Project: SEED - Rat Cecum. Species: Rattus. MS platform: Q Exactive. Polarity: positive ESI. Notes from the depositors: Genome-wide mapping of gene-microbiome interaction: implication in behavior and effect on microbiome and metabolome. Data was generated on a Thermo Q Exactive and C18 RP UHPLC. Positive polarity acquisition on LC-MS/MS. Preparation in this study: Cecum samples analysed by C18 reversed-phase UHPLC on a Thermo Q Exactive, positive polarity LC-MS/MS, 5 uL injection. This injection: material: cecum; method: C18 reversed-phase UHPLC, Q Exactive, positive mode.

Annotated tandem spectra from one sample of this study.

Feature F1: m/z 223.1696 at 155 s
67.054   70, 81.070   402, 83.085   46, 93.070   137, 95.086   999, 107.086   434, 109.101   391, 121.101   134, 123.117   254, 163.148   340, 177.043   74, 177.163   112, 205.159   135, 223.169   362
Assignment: Composition C14H23O2+; not identified further. Confidence 1.00.
Annotated peaks: 67.054 = C5H7+; 81.070 = C6H9+; 83.085 = C6H11+; 93.070 = C7H9+; 95.086 = C7H11+; 107.086 = C8H11+; 109.101 = C8H13+; 121.101 = C9H13+; 123.117 = C9H15+; 163.148 = C12H19+ (loss of C2H4O2); 177.163 = C13H21+ (loss of CH2O2); 205.159 = C14H21O+ (loss of H2O); 223.169 = C14H23O2+ (precursor)

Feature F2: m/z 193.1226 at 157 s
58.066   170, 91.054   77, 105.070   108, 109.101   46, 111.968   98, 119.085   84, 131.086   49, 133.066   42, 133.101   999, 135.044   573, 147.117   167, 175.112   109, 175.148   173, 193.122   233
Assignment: Composition C12H17O2+; not identified further. Confidence 1.00.
Annotated peaks: 91.054 = C7H7+; 105.070 = C8H9+ (loss of C4H8O2); 109.101 = C8H13+ (loss of C4H4O2); 119.085 = C9H11+ (loss of C3H6O2); 131.086 = C10H11+ (loss of C2H6O2); 133.066 = C9H9O+ (loss of C3H8O); 133.101 = C10H13+ (loss of C2H4O2); 135.044 = C8H7O2+ (loss of C4H10); 147.117 = C11H15+ (loss of CH2O2); 175.112 = C12H15O+ (loss of H2O); 193.122 = C12H17O2+ (precursor)
Chance of each structure for C12H16O2 [M+H]+: CC(=O)OC1CC2CC1C1CC=CC21 (22%); C=C(C)C1C=CC2(C)OC(=O)CC2C1 (6%); none of these (72%)

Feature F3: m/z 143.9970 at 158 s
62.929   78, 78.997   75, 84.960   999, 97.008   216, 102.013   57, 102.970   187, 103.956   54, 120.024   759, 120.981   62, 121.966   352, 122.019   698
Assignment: No confident match or formula.

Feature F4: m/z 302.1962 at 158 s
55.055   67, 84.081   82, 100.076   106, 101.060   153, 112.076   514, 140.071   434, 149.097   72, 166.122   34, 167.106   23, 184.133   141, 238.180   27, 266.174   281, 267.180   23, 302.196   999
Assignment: Ion C15H28NO5+, likely [M+H]+ of C15H27NO5; structure open. Likely class: Fatty Acyls. Confidence 0.93.
Annotated peaks: 55.055 = C4H7+; 84.081 = C5H10N+; 100.076 = C5H10NO+; 101.060 = C5H9O2+; 112.076 = C6H10NO+; 140.071 = C7H10NO2+; 149.097 = C10H13O+; 166.122 = C10H16NO+; 167.106 = C10H15O2+; 184.133 = C10H18NO2+; 238.180 = C14H24NO2+ (loss of CH2O2 + H2O); 266.174 = C15H24NO3+ (loss of 2 H2O); 302.196 = C15H28NO5+ (precursor)

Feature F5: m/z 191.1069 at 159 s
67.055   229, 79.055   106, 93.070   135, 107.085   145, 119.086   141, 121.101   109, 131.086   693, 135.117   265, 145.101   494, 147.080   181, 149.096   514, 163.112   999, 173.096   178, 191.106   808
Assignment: Composition C12H15O2+; not identified further. Confidence 1.00.
Annotated peaks: 67.055 = C5H7+; 79.055 = C6H7+; 93.070 = C7H9+ (loss of C5H6O2); 107.085 = C8H11+ (loss of C4H4O2); 119.086 = C9H11+ (loss of C3H4O2); 121.101 = C9H13+ (loss of C3H2O2); 131.086 = C10H11+ (loss of C2H4O2); 135.117 = C10H15+ (loss of C2O2); 145.101 = C11H13+ (loss of CH2O2); 147.080 = C10H11O+ (loss of C2H4O); 149.096 = C10H13O+ (loss of C2H2O); 163.112 = C11H15O+ (loss of CO); 173.096 = C12H13O+ (loss of H2O); 191.106 = C12H15O2+ (precursor)

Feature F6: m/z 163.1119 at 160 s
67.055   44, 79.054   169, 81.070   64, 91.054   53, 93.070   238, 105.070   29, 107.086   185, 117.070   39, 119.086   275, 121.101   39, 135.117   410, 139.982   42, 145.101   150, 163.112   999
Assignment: Composition C11H15O+; not identified further. Confidence 1.00.
Annotated peaks: 67.055 = C5H7+ (loss of C6H8O); 79.054 = C6H7+ (loss of C5H8O); 81.070 = C6H9+ (loss of C5H6O); 91.054 = C7H7+ (loss of C4H8O); 93.070 = C7H9+ (loss of C4H6O); 105.070 = C8H9+ (loss of C3H6O); 107.086 = C8H11+ (loss of C3H4O); 117.070 = C9H9+ (loss of C2H6O); 119.086 = C9H11+ (loss of C2H4O); 121.101 = C9H13+ (loss of C2H2O); 135.117 = C10H15+ (loss of CO); 145.101 = C11H13+ (loss of H2O); 163.112 = C11H15O+ (precursor)

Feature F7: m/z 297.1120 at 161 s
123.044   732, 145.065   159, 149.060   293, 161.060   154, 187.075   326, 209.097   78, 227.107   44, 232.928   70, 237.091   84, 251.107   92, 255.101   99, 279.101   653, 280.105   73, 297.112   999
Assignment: Composition C18H17O4+; not identified further. Confidence 1.00.
Annotated peaks: 123.044 = C7H7O2+; 145.065 = C10H9O+; 149.060 = C9H9O2+; 161.060 = C10H9O2+; 187.075 = C12H11O2+; 209.097 = C15H13O+ (loss of C3H4O3); 227.107 = C15H15O2+ (loss of C3H2O2); 237.091 = C16H13O2+ (loss of C2H4O2); 251.107 = C17H15O2+ (loss of CH2O2); 255.101 = C16H15O3+ (loss of C2H2O); 279.101 = C18H15O3+ (loss of H2O); 297.112 = C18H17O4+ (precursor)

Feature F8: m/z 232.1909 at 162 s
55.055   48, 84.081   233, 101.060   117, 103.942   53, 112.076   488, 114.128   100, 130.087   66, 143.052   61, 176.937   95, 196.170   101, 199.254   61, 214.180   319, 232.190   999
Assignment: Ion C12H26NO3+, likely [M+H]+ of C12H25NO3; structure open. Confidence 0.97.
Annotated peaks: 55.055 = C4H7+; 84.081 = C5H10N+; 101.060 = C5H9O2+; 112.076 = C6H10NO+; 114.128 = C7H16N+; 130.087 = C6H12NO2+; 196.170 = C12H22NO+ (loss of 2 H2O); 214.180 = C12H24NO2+ (loss of H2O); 232.190 = C12H26NO3+ (precursor)

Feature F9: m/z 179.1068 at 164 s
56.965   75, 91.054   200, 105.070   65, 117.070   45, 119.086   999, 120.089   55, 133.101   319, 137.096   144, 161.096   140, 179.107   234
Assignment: Level 3: related to the [M+H-H2O]+ ion of 3-hydroxy-4,6-nonadienoic acid, CCC=CC=CC(O)CC(=O)O, with +C2H2 (+26.0157 Da). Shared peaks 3, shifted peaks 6. That gives C11H15O2+. Probably C2H2 more (two carbons and a double bond); the site is not known. The formula is firmer than the structure.
Annotated peaks: 91.054 = C7H7+ (loss of C4H8O2); 105.070 = C8H9+ (loss of C3H6O2); 117.070 = C9H9+ (loss of C2H6O2); 119.086 = C9H11+ (loss of C2H4O2); 133.101 = C10H13+ (loss of CH2O2); 137.096 = C9H13O+ (loss of C2H2O); 161.096 = C11H13O+ (loss of H2O); 179.107 = C11H15O2+ (precursor)

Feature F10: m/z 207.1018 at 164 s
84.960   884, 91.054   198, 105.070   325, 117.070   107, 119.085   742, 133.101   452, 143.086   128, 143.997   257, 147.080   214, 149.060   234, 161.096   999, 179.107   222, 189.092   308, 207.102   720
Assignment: Composition C12H15O3+; not identified further. Confidence 1.00.
Annotated peaks: 91.054 = C7H7+; 105.070 = C8H9+; 117.070 = C9H9+ (loss of C3H6O3); 119.085 = C9H11+ (loss of C3H4O3); 133.101 = C10H13+ (loss of C2H2O3); 143.086 = C11H11+ (loss of CH2O2 + H2O); 147.080 = C10H11O+ (loss of C2H4O2); 149.060 = C9H9O2+ (loss of C3H6O); 161.096 = C11H13O+ (loss of CH2O2); 179.107 = C11H15O2+ (loss of CO); 189.092 = C12H13O2+ (loss of H2O); 207.102 = C12H15O3+ (precursor)
Chance of each structure for C12H14O3 [M+H]+: 4-methyl-2-oxatricyclo[6.3.1.04,12]dodec-7-ene-3,9-dione, CC12CCC=C3C(=O)CCC(OC1=O)C32 (8%); 3a,4,5,6,9,10-hexahydro-1H-benzo[d][1]benzofuran-2,8-dione, O=C1C=C2CCCC3OC(=O)CC23CC1 (8%); CC12CCC(=O)C1C1(C=CC(=O)O1)CC2 (6%); none of these (78%)

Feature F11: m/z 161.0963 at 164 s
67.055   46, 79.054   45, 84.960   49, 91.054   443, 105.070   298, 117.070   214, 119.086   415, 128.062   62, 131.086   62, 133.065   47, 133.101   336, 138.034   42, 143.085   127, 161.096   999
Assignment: Composition C11H13O+; not identified further. Confidence 1.00.
Annotated peaks: 67.055 = C5H7+ (loss of C6H6O); 79.054 = C6H7+ (loss of C5H6O); 91.054 = C7H7+ (loss of C4H6O); 105.070 = C8H9+ (loss of C3H4O); 117.070 = C9H9+ (loss of C2H4O); 119.086 = C9H11+ (loss of C2H2O); 128.062 = C10H8+•; 131.086 = C10H11+ (loss of CH2O); 133.065 = C9H9O+ (loss of C2H4); 133.101 = C10H13+ (loss of CO); 143.085 = C11H11+ (loss of H2O); 161.096 = C11H13O+ (precursor)

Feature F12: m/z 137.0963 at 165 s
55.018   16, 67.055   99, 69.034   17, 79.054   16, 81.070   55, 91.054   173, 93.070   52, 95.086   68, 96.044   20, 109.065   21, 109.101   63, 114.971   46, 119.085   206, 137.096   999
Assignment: Composition C9H13O+; not identified further. Confidence 1.00.
Annotated peaks: 55.018 = C3H3O+ (loss of C6H10); 67.055 = C5H7+ (loss of C4H6O); 69.034 = C4H5O+ (loss of C5H8); 79.054 = C6H7+ (loss of C3H6O); 81.070 = C6H9+ (loss of C3H4O); 91.054 = C7H7+ (loss of C2H6O); 93.070 = C7H9+ (loss of C2H4O); 95.086 = C7H11+ (loss of C2H2O); 109.065 = C7H9O+ (loss of C2H4); 109.101 = C8H13+ (loss of CO); 119.085 = C9H11+ (loss of H2O); 137.096 = C9H13O+ (precursor)

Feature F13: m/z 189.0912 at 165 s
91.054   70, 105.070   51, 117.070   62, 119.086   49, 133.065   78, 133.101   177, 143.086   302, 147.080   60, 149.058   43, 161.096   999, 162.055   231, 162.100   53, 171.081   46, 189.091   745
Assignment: Composition C12H13O2+; not identified further. Confidence 1.00.
Annotated peaks: 91.054 = C7H7+ (loss of C5H6O2); 105.070 = C8H9+ (loss of C4H4O2); 117.070 = C9H9+ (loss of C3H4O2); 119.086 = C9H11+ (loss of C3H2O2); 133.065 = C9H9O+ (loss of C3H4O); 133.101 = C10H13+ (loss of C2O2); 143.086 = C11H11+ (loss of CH2O2); 147.080 = C10H11O+ (loss of C2H2O); 161.096 = C11H13O+ (loss of CO); 171.081 = C12H11O+ (loss of H2O); 189.091 = C12H13O2+ (precursor)

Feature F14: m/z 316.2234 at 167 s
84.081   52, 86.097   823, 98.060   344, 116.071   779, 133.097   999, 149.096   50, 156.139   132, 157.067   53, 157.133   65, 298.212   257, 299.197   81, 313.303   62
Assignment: Ion formula probably C15H30N3O4+. Confidence 0.70.
Annotated peaks: 84.081 = C5H10N+; 86.097 = C5H12N+; 98.060 = C5H8NO+; 116.071 = C5H10NO2+; 133.097 = C5H13N2O2+; 149.096 = C10H13O+; 156.139 = C9H18NO+; 157.133 = C8H17N2O+; 298.212 = C15H28N3O3+ (loss of H2O); 299.197 = C15H27N2O4+ (loss of NH3)

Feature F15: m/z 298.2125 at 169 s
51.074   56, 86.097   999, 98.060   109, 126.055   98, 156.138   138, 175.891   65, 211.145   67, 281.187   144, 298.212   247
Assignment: Ion formula probably C15H28N3O3+. Confidence 0.84.
Annotated peaks: 86.097 = C5H12N+; 98.060 = C5H8NO+; 126.055 = C6H8NO2+; 156.138 = C9H18NO+; 281.187 = C15H25N2O3+ (loss of NH3); 298.212 = C15H28N3O3+ (precursor)

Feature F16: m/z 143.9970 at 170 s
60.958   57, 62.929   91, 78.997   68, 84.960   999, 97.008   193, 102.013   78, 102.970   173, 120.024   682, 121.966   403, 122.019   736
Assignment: Unknown.

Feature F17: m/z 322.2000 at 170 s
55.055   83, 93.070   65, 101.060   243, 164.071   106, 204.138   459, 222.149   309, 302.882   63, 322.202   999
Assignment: Composition C18H28NO4+; not identified further. Confidence 1.00.
Annotated peaks: 55.055 = C4H7+; 93.070 = C7H9+; 101.060 = C5H9O2+; 164.071 = C9H10NO2+; 204.138 = C13H18NO+; 222.149 = C13H20NO2+; 322.202 = C18H28NO4+ (precursor)

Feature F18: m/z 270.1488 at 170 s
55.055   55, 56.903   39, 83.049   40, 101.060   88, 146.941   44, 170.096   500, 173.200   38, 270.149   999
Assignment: Ion C17H20NO2+, likely [M]+ of C17H20NO2; structure open. Confidence 0.78.
Annotated peaks: 55.055 = C4H7+; 83.049 = C5H7O+; 101.060 = C5H9O2+; 170.096 = C12H12N+; 270.149 = C17H20NO2+ (precursor)
Chance of each structure for C17H20NO2 [M]+: O=C(O)CCCC[n+]1ccc(Cc2ccccc2)cc1 (in silico) (9%); O=C(O)CCCC[n+]1cccc(Cc2ccccc2)c1 (in silico) (8%); none of these (83%)

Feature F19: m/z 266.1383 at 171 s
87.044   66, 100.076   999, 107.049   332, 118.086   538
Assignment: Composition C14H20NO4+; not identified further. Confidence 1.00.
Annotated peaks: 87.044 = C4H7O2+; 100.076 = C5H10NO+; 107.049 = C7H7O+; 118.086 = C5H12NO2+

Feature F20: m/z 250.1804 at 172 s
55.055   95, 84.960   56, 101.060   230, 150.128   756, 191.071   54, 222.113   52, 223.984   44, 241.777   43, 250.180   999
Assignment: Composition C15H24NO2+; not identified further. Confidence 1.00.
Annotated peaks: 55.055 = C4H7+; 101.060 = C5H9O2+; 150.128 = C10H16N+; 250.180 = C15H24NO2+ (precursor)

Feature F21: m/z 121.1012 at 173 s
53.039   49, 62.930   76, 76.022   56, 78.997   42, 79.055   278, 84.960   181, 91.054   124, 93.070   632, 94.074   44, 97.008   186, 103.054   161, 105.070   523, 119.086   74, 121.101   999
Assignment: Composition C9H13+; not identified further. Likely class: Benzene and substituted derivatives. Confidence 1.00.
Annotated peaks: 53.039 = C4H5+ (loss of C5H8); 79.055 = C6H7+ (loss of C3H6); 91.054 = C7H7+ (loss of C2H6); 93.070 = C7H9+ (loss of C2H4); 105.070 = C8H9+ (loss of CH4); 121.101 = C9H13+ (precursor)

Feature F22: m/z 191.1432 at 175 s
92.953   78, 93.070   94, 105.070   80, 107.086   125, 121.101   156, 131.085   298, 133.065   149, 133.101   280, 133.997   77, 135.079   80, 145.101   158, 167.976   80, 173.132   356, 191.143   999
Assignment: Composition C13H19O+; not identified further. Confidence 1.00.
Annotated peaks: 93.070 = C7H9+ (loss of C6H10O); 105.070 = C8H9+ (loss of C5H10O); 107.086 = C8H11+ (loss of C5H8O); 121.101 = C9H13+ (loss of C4H6O); 131.085 = C10H11+ (loss of C3H8O); 133.065 = C9H9O+ (loss of C4H10); 133.101 = C10H13+ (loss of C3H6O); 145.101 = C11H13+ (loss of C2H6O); 173.132 = C13H17+ (loss of H2O); 191.143 = C13H19O+ (precursor)

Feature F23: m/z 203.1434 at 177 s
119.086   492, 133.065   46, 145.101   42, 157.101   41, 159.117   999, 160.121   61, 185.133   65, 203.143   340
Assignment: Composition C14H19O+; not identified further. Confidence 0.99.
Annotated peaks: 119.086 = C9H11+ (loss of C5H8O); 133.065 = C9H9O+ (loss of C5H10); 145.101 = C11H13+ (loss of C3H6O); 157.101 = C12H13+ (loss of C2H6O); 159.117 = C12H15+ (loss of C2H4O); 185.133 = C14H17+ (loss of H2O); 203.143 = C14H19O+ (precursor)

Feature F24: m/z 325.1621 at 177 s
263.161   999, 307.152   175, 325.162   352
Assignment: Composition C15H26NaO6+; not identified further. Confidence 0.94.
Annotated peaks: 263.161 = C14H24NaO3+ (loss of CH2O3); 307.152 = C15H24NaO5+ (loss of H2O); 325.162 = C15H26NaO6+ (precursor)

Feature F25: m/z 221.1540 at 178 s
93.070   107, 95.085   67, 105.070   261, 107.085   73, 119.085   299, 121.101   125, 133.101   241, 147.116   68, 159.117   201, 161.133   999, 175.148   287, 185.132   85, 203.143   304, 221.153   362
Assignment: Ion C14H21O2+, likely [M+H]+ of C14H20O2; structure open. Confidence 0.83.
Annotated peaks: 93.070 = C7H9+; 95.085 = C7H11+; 105.070 = C8H9+; 107.085 = C8H11+; 119.085 = C9H11+; 121.101 = C9H13+; 133.101 = C10H13+ (loss of C4H8O2); 147.116 = C11H15+ (loss of C3H6O2); 159.117 = C12H15+ (loss of C2H6O2); 161.133 = C12H17+ (loss of C2H4O2); 175.148 = C13H19+ (loss of CH2O2); 185.132 = C14H17+ (loss of 2 H2O); 203.143 = C14H19O+ (loss of H2O); 221.153 = C14H21O2+ (precursor)

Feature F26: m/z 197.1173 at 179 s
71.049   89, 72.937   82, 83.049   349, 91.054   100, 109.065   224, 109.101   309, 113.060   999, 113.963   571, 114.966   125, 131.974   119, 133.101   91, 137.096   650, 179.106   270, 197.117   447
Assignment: Composition C11H17O3+; not identified further. Confidence 0.99.
Annotated peaks: 71.049 = C4H7O+; 83.049 = C5H7O+; 91.054 = C7H7+; 109.065 = C7H9O+ (loss of C4H8O2); 109.101 = C8H13+ (loss of C3H4O3); 113.060 = C6H9O2+ (loss of C5H8O); 133.101 = C10H13+ (loss of CH2O2 + H2O); 137.096 = C9H13O+ (loss of C2H4O2); 179.106 = C11H15O2+ (loss of H2O); 197.117 = C11H17O3+ (precursor)

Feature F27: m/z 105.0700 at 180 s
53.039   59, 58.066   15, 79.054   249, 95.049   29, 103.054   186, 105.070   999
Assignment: Composition C8H9+; not identified further. Confidence 1.00.
Annotated peaks: 53.039 = C4H5+ (loss of C4H4); 79.054 = C6H7+ (loss of C2H2); 105.070 = C8H9+ (precursor)

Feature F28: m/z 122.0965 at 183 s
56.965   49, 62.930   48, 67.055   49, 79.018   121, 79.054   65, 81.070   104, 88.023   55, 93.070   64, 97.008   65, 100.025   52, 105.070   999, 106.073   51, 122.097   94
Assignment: Composition C8H12N+; not identified further. Likely class: Benzene and substituted derivatives. Confidence 1.00.
Annotated peaks: 67.055 = C5H7+ (loss of C3H5N); 79.054 = C6H7+ (loss of C2H5N); 81.070 = C6H9+ (loss of C2H3N); 93.070 = C7H9+ (loss of CH3N); 105.070 = C8H9+ (loss of NH3); 122.097 = C8H12N+ (precursor)

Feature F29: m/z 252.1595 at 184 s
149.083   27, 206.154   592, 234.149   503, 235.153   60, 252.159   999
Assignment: Ion C14H22NO3+, likely [M+H]+ of C14H21NO3; structure open. Confidence 0.93.
Annotated peaks: 206.154 = C13H20NO+ (loss of CH2O2); 234.149 = C14H20NO2+ (loss of H2O); 252.159 = C14H22NO3+ (precursor)
Chance of each structure for C14H21NO3 [M+H]+: CC(C)CC(NCCc1ccc(O)cc1)C(=O)O (10%); 8-(5-hydroxy-6-methyl-2-pyridinyl)octanoic acid, Cc1nc(CCCCCCCC(=O)O)ccc1O (6%); 2-[(2-hydroxy-2-phenylethyl)amino]-4-methylpentanoic acid, CC(C)CC(NCC(O)c1ccccc1)C(=O)O (5%); none of these (79%)

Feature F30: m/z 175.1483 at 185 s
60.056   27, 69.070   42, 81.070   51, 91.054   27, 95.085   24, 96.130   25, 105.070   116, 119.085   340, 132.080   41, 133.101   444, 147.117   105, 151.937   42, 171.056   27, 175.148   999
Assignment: Composition C13H19+; not identified further. Confidence 1.00.
Annotated peaks: 69.070 = C5H9+; 81.070 = C6H9+ (loss of C7H10); 91.054 = C7H7+ (loss of C6H12); 95.085 = C7H11+ (loss of C6H8); 105.070 = C8H9+ (loss of C5H10); 119.085 = C9H11+ (loss of C4H8); 133.101 = C10H13+ (loss of C3H6); 147.117 = C11H15+ (loss of C2H4); 175.148 = C13H19+ (precursor)
Chance of each structure for C13H20O [M+H-H2O]+: 2,5,5-trimethyl-1,3,6,7-tetrahydronaphthalen-2-ol, CC1(O)CC=C2C(=CCCC2(C)C)C1 (12%); CC1=CC2=CC(O)CC(C)(C)C2CC1 (in silico) (3%); none of these (85%)

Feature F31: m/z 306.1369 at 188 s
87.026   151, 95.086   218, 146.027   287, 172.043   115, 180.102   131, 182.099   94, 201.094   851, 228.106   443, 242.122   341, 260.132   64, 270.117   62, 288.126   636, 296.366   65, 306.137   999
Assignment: Ion C13H24NO5S+, likely [M+H]+ of C13H23NO5S; structure open. Likely class: Carboxylic acids and derivatives. Confidence 0.99.
Annotated peaks: 87.026 = C4H7S+; 95.086 = C7H11+; 146.027 = C5H8NO2S+; 172.043 = C7H10NO2S+; 180.102 = C10H14NO2+; 182.099 = C10H16NS+; 201.094 = C10H17O2S+; 228.106 = C11H18NO2S+ (loss of C2H6O3); 242.122 = C12H20NO2S+ (loss of CH2O2 + H2O); 260.132 = C12H22NO3S+ (loss of CH2O2); 270.117 = C13H20NO3S+ (loss of 2 H2O); 288.126 = C13H22NO4S+ (loss of H2O); 306.137 = C13H24NO5S+ (precursor)

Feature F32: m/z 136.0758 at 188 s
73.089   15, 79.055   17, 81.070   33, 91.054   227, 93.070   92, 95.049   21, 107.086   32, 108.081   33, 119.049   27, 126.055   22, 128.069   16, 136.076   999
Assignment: Composition C8H10NO+; not identified further. Confidence 1.00.
Annotated peaks: 79.055 = C6H7+ (loss of C2H3NO); 81.070 = C6H9+ (loss of C2HNO); 91.054 = C7H7+ (loss of CH3NO); 93.070 = C7H9+ (loss of HNCO); 95.049 = C6H7O+ (loss of C2H3N); 108.081 = C7H10N+ (loss of CO); 119.049 = C8H7O+ (loss of NH3); 136.076 = C8H10NO+ (precursor)

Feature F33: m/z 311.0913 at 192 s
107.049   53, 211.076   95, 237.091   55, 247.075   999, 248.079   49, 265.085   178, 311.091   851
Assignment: Ion C18H15O5+, likely [M+H]+ of C18H14O5; structure open. Confidence 0.97.
Annotated peaks: 107.049 = C7H7O+; 211.076 = C14H11O2+; 237.091 = C16H13O2+ (loss of C2H2O3); 247.075 = C17H11O2+ (loss of CH2O2 + H2O); 265.085 = C17H13O3+ (loss of CH2O2); 311.091 = C18H15O5+ (precursor)
